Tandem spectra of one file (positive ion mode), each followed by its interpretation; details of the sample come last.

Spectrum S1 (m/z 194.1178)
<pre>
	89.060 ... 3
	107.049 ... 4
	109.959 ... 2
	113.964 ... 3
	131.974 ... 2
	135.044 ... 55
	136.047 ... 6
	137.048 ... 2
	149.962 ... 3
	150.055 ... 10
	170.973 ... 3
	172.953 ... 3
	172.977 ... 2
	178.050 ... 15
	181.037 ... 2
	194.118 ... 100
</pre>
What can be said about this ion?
Ion formula C11H16NO2+; adduct and structure open. Confidence 0.98. It comes off at 0.6 min.
Annotated peaks: 107.049: C7H7O+ loss of C4H9NO; 135.044: C8H7O2+ loss of C3H9N; 150.055: C8H8NO2+ loss of C3H8; 194.118: precursor

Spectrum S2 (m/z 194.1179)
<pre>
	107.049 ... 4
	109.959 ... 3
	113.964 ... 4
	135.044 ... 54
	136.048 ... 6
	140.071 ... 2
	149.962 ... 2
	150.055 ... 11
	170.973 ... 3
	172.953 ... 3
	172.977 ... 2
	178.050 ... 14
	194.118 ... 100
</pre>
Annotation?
Ion formula C11H16NO2+; adduct and structure open. Confidence 0.98. It comes off at 0.7 min.
Annotated peaks: 107.049: C7H7O+ loss of C4H9NO; 135.044: C8H7O2+ loss of C3H9N; 150.055: C8H8NO2+ loss of C3H8; 194.118: precursor

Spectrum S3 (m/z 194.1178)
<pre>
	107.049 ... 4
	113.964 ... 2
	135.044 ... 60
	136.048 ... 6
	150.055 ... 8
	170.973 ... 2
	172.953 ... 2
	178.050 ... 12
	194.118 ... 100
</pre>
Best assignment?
Ion formula C11H16NO2+; adduct and structure open. Confidence 0.98. It comes off at 0.8 min.
Annotated peaks: 107.049: C7H7O+ loss of C4H9NO; 135.044: C8H7O2+ loss of C3H9N; 150.055: C8H8NO2+ loss of C3H8; 194.118: precursor

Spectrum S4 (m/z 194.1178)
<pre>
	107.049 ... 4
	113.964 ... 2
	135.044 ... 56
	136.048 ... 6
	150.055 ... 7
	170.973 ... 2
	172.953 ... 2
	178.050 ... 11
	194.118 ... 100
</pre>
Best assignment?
Ion formula C11H16NO2+; adduct and structure open. Confidence 0.99. It comes off at 0.9 min.
Candidates for C11H16NO2 [M]+, with the chance of each: 0.15 (4-carboxyphenyl)methyl-trimethylazanium, C[N+](C)(C)Cc1ccc(C(=O)O)cc1; 0.07 C[N+](C)(C)CC(=O)c1ccc(O)cc1 (in silico); 0.78 other
Annotated peaks: 107.049: C7H7O+ loss of C4H9NO; 135.044: C8H7O2+ loss of C3H9N; 150.055: C8H8NO2+ loss of C3H8; 194.118: precursor

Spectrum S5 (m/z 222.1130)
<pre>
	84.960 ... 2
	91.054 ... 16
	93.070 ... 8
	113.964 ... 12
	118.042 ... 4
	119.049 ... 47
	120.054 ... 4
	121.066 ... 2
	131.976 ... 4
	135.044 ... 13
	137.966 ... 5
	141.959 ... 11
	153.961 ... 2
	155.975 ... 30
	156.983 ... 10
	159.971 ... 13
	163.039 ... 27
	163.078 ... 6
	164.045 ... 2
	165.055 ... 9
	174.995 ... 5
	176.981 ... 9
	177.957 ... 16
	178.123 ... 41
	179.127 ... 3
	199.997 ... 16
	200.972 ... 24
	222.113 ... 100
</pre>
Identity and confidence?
Ion formula C12H16NO3+; adduct and structure open. Confidence 0.96. It comes off at 1.0 min.
Annotated peaks: 91.054: C7H7+ loss of C5H9NO3; 93.070: C7H9+ loss of C5H7NO3; 119.049: C8H7O+ loss of C4H9NO2; 121.066: C8H9O+ loss of C4H7NO2; 135.044: C8H7O2+ loss of C4H9NO; 163.039: C9H7O3+ loss of C3H9N; 165.055: C9H9O3+ loss of C3H7N; 178.123: C11H16NO+ loss of CO2; 222.113: precursor

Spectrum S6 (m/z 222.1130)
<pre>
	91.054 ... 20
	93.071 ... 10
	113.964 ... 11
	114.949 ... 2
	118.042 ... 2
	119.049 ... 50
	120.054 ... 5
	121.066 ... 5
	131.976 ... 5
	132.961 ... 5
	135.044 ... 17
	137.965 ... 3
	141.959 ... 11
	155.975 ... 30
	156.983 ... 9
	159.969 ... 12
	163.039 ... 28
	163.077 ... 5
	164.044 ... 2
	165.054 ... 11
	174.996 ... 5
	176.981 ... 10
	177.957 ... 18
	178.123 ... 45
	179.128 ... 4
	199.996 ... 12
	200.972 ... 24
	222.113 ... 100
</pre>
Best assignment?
Ion formula C12H16NO3+; adduct and structure open. Confidence 0.96. It comes off at 1.1 min.
Annotated peaks: 91.054: C7H7+ loss of C5H9NO3; 93.071: C7H9+ loss of C5H7NO3; 119.049: C8H7O+ loss of C4H9NO2; 135.044: C8H7O2+ loss of C4H9NO; 163.039: C9H7O3+ loss of C3H9N; 165.054: C9H9O3+ loss of C3H7N; 178.123: C11H16NO+ loss of CO2; 222.113: precursor

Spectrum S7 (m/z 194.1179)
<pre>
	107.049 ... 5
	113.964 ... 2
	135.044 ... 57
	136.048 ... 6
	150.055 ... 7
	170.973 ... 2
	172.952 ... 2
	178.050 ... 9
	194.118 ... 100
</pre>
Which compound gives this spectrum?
Ion formula C11H16NO2+; adduct and structure open. Confidence 0.99. It comes off at 1.2 min.
Candidates for C11H16NO2 [M]+, with the chance of each: 0.15 (4-carboxyphenyl)methyl-trimethylazanium, C[N+](C)(C)Cc1ccc(C(=O)O)cc1; 0.07 C[N+](C)(C)CC(=O)c1ccc(O)cc1 (in silico); 0.78 other
Annotated peaks: 107.049: C7H7O+ loss of C4H9NO; 135.044: C8H7O2+ loss of C3H9N; 150.055: C8H8NO2+ loss of C3H8; 194.118: precursor

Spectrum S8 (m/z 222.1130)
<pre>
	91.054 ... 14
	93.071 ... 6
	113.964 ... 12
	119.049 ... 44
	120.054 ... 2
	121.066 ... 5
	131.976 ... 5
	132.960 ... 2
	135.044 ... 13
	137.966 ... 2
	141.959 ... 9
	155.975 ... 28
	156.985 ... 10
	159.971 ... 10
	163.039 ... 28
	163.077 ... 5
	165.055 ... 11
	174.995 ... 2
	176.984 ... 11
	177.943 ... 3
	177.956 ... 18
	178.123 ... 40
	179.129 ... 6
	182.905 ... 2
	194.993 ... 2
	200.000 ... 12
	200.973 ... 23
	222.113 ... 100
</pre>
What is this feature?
Ion formula C12H16NO3+; adduct and structure open. Confidence 0.96. It comes off at 1.2 min.
Annotated peaks: 91.054: C7H7+ loss of C5H9NO3; 93.071: C7H9+ loss of C5H7NO3; 119.049: C8H7O+ loss of C4H9NO2; 135.044: C8H7O2+ loss of C4H9NO; 163.039: C9H7O3+ loss of C3H9N; 165.055: C9H9O3+ loss of C3H7N; 178.123: C11H16NO+ loss of CO2; 222.113: precursor

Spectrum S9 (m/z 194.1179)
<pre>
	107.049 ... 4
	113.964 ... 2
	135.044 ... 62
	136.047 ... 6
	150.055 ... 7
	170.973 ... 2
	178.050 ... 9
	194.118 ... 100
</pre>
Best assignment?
Ion formula C11H16NO2+; adduct and structure open. Confidence 0.99. It comes off at 1.3 min.
Candidates for C11H16NO2 [M]+, with the chance of each: 0.15 (4-carboxyphenyl)methyl-trimethylazanium, C[N+](C)(C)Cc1ccc(C(=O)O)cc1; 0.07 C[N+](C)(C)CC(=O)c1ccc(O)cc1 (in silico); 0.78 other
Annotated peaks: 107.049: C7H7O+ loss of C4H9NO; 135.044: C8H7O2+ loss of C3H9N; 150.055: C8H8NO2+ loss of C3H8; 194.118: precursor

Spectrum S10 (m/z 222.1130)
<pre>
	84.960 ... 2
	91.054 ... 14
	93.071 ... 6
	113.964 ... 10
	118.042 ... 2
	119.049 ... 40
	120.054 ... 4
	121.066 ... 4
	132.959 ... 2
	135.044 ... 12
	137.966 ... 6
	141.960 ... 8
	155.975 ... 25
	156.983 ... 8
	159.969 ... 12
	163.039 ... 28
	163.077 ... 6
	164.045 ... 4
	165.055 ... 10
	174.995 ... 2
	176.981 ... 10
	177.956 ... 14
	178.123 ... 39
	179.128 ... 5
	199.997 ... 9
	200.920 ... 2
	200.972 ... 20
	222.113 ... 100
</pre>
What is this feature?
Ion formula C12H16NO3+; adduct and structure open. Confidence 0.96. It comes off at 1.3 min.
Annotated peaks: 91.054: C7H7+ loss of C5H9NO3; 93.071: C7H9+ loss of C5H7NO3; 119.049: C8H7O+ loss of C4H9NO2; 135.044: C8H7O2+ loss of C4H9NO; 163.039: C9H7O3+ loss of C3H9N; 165.055: C9H9O3+ loss of C3H7N; 178.123: C11H16NO+ loss of CO2; 222.113: precursor

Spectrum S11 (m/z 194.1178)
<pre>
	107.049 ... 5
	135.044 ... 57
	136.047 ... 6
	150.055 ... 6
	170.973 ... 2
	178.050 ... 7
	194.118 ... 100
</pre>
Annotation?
Ion formula C11H16NO2+; adduct and structure open. Confidence 0.99. It comes off at 1.4 min.
Candidates for C11H16NO2 [M]+, with the chance of each: 0.15 (4-carboxyphenyl)methyl-trimethylazanium, C[N+](C)(C)Cc1ccc(C(=O)O)cc1; 0.07 C[N+](C)(C)CC(=O)c1ccc(O)cc1 (in silico); 0.78 other
Annotated peaks: 107.049: C7H7O+ loss of C4H9NO; 135.044: C8H7O2+ loss of C3H9N; 150.055: C8H8NO2+ loss of C3H8; 194.118: precursor

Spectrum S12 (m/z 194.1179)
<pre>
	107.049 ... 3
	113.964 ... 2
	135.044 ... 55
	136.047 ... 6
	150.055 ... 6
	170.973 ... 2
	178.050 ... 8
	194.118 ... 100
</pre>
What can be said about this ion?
Ion formula C11H16NO2+; adduct and structure open. Confidence 0.99. It comes off at 1.5 min.
Candidates for C11H16NO2 [M]+, with the chance of each: 0.15 (4-carboxyphenyl)methyl-trimethylazanium, C[N+](C)(C)Cc1ccc(C(=O)O)cc1; 0.07 C[N+](C)(C)CC(=O)c1ccc(O)cc1 (in silico); 0.78 other
Annotated peaks: 107.049: C7H7O+ loss of C4H9NO; 135.044: C8H7O2+ loss of C3H9N; 150.055: C8H8NO2+ loss of C3H8; 194.118: precursor

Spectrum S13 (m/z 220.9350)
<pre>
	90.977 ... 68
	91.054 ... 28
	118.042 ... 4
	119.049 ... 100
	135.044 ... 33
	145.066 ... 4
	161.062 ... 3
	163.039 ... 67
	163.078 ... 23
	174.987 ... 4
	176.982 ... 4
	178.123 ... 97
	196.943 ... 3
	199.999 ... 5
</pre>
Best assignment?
Unassigned. It comes off at 1.5 min.

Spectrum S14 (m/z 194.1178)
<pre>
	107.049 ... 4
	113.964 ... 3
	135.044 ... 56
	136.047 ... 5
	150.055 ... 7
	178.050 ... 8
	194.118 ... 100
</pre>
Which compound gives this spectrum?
Ion formula C11H16NO2+; adduct and structure open. Confidence 0.99. It comes off at 1.5 min.
Candidates for C11H16NO2 [M]+, with the chance of each: 0.15 (4-carboxyphenyl)methyl-trimethylazanium, C[N+](C)(C)Cc1ccc(C(=O)O)cc1; 0.07 C[N+](C)(C)CC(=O)c1ccc(O)cc1 (in silico); 0.78 other
Annotated peaks: 107.049: C7H7O+ loss of C4H9NO; 135.044: C8H7O2+ loss of C3H9N; 150.055: C8H8NO2+ loss of C3H8; 194.118: precursor

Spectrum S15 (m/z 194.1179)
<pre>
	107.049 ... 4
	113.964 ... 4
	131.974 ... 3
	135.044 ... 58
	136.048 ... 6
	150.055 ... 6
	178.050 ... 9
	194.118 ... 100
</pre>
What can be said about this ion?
Ion formula C11H16NO2+; adduct and structure open. Confidence 0.99. It comes off at 1.9 min.
Annotated peaks: 107.049: C7H7O+ loss of C4H9NO; 135.044: C8H7O2+ loss of C3H9N; 150.055: C8H8NO2+ loss of C3H8; 194.118: precursor

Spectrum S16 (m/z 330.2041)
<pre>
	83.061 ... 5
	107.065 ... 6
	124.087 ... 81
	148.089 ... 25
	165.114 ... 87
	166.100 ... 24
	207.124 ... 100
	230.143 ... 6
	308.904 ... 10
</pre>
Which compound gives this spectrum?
No annotation. It comes off at 1.9 min.

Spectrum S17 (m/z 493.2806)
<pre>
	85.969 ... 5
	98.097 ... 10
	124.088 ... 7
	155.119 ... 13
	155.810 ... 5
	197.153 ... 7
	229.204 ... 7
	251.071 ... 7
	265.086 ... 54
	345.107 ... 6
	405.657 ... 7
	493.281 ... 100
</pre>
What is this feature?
Ion formula C28H37N4O4+; adduct and structure open. May be an in-source fragment. Confidence 0.94. It comes off at 2.1 min.
Annotated peaks: 98.097: C6H12N+; 251.071: C16H11O3+; 265.086: C17H13O3+; 493.281: precursor

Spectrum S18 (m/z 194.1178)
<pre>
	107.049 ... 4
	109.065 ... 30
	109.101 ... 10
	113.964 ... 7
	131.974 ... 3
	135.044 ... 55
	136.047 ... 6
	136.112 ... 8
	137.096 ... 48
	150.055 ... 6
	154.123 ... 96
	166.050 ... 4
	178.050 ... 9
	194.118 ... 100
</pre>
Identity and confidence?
Ion formula C11H16NO2+; adduct and structure open. Confidence 0.99. It comes off at 2.3 min.
Annotated peaks: 107.049: C7H7O+ loss of C4H9NO; 109.065: C7H9O+ loss of C4H7NO; 109.101: C8H13+ loss of C3H3NO2; 135.044: C8H7O2+ loss of C3H9N; 136.112: C9H14N+ loss of C2H2O2; 137.096: C9H13O+ loss of C2H3NO; 150.055: C8H8NO2+ loss of C3H8; 194.118: precursor

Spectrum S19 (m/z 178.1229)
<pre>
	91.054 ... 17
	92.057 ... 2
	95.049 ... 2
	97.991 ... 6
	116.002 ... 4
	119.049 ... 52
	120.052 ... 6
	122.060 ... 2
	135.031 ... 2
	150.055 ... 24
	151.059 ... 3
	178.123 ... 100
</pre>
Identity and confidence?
Ion formula C11H16NO+; adduct and structure open. Confidence 0.96. It comes off at 2.6 min.
Annotated peaks: 91.054: C7H7+ loss of C4H9NO; 119.049: C8H7O+ loss of C3H9N; 122.060: C7H8NO+ loss of C4H8; 178.123: precursor

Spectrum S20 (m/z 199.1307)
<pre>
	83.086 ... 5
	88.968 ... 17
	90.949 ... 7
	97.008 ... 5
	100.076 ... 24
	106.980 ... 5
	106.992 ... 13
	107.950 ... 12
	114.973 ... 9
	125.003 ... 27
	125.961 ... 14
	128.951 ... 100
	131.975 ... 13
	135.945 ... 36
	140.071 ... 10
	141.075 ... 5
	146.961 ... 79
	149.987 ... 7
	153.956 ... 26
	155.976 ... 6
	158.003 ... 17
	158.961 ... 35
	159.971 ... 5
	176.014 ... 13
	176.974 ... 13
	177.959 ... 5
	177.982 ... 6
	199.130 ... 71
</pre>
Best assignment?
No annotation. It comes off at 2.8 min.

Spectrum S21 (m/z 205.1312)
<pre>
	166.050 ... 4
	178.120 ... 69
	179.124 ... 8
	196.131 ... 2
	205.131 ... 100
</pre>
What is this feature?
Ion formula C10H18N2NaO+; adduct and structure open. Confidence 0.94. It comes off at 2.9 min.
Annotated peaks: 178.120: C9H17NNaO+ loss of HCN; 205.131: precursor

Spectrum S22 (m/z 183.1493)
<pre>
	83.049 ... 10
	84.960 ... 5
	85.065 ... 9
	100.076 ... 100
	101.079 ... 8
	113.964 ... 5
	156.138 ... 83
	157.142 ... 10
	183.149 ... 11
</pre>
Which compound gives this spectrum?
Ion C10H19N2O+, likely [M+H]+ of C10H18N2O; structure open. Confidence 0.98. It comes off at 2.9 min.
Annotated peaks: 83.049: C5H7O+ loss of C5H12N2; 85.065: C5H9O+ loss of C5H10N2; 100.076: C5H10NO+ loss of C5H9N; 156.138: C9H18NO+ loss of HCN; 183.149: precursor

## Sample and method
Organism: Zea mays with Bacillus subtilis
Instrument: Q-Exactive
Study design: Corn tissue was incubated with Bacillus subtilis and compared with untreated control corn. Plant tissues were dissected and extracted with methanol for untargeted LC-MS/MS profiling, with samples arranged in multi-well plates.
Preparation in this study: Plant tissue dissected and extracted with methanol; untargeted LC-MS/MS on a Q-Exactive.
Material: corn plant tissue
Extract: methanol
Treatment: Bacillus subtilis inoculation
Data set: Corn-Bacillus Interaction V
Keywords: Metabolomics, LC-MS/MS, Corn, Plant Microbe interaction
